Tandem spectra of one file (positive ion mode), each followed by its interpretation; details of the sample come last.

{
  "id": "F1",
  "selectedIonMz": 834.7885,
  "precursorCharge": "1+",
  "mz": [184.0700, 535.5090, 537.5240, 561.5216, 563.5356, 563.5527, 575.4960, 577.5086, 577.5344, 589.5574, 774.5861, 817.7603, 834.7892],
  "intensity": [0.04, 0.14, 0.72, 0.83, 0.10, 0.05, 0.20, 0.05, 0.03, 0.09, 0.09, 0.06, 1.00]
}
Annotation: C53H104NO5+; most likely C53H100O5 as [M+NH4]+. No structure assigned. Likely class: Glycerolipids. Confidence 1.00. RT = 10.7 min.
Assigned peaks: 535.5090: C35H67O3+ | 537.5240: C35H69O3+ | 561.5216: C37H69O3+ | 589.5574: C39H73O3+ | 817.7603: C53H101O5+ (loss of NH3) | 834.7892: C53H104NO5+ precursor

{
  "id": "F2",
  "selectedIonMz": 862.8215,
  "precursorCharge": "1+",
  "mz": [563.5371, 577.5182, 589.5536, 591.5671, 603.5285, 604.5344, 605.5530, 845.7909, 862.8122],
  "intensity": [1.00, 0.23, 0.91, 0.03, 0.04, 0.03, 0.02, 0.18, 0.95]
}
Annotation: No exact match. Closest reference: TG 54:2 ([M+NH4]+ 904.8328), shifted by -42.0106 (-C2H2O). 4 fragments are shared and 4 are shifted. So [M+NH4]+ of C55H104O5. The scaffold is a hypothesis. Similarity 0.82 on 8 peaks. RT = 10.9 min.
Assigned peaks: 563.5371: C37H71O3+ | 577.5182: C37H69O4+ | 589.5536: C39H73O3+ | 605.5530: C39H73O4+ | 845.7909: C55H105O5+ (loss of NH3) | 862.8122: C55H108NO5+ precursor

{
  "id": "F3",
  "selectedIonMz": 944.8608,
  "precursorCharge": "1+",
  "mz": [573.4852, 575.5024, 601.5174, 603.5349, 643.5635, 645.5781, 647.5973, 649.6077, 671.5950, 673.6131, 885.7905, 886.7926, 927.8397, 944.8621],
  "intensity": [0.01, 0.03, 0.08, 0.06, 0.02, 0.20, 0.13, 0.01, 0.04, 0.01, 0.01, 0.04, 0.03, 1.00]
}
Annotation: triacylglycerol; TG 57:3; C60H110O6; [M+NH4]+. RT = 11.0 min.
Assigned peaks: 573.4852: C37H65O4+ | 575.5024: C37H67O4+ | 601.5174: C39H69O4+ | 603.5349: C39H71O4+ | 643.5635: C42H75O4+ | 645.5781: C42H77O4+ | 647.5973: C42H79O4+ | 671.5950: C44H79O4+ | 673.6131: C44H81O4+ | 885.7905: C57H105O6+ (loss of C3H9N) | 886.7926: C57H106O6+• | 927.8397: C60H111O6+ (loss of NH3) | 944.8621: C60H114NO6+ precursor

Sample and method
Study design: Plasma from patients in an intensive weight management clinic was profiled by untargeted metabolomics. Patients differed in glycemic status (normoglycemic, pre-diabetic, diabetic) and in the presence of neuropathy. The design supports comparing these groups.
Run type: pooled QC
Method: reversed-phase LC-MS QTOF positive mode
Project: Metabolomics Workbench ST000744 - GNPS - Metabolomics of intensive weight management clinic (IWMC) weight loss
Tags: Metabolomics Workbench, ST000744, MS analysis
MassIVE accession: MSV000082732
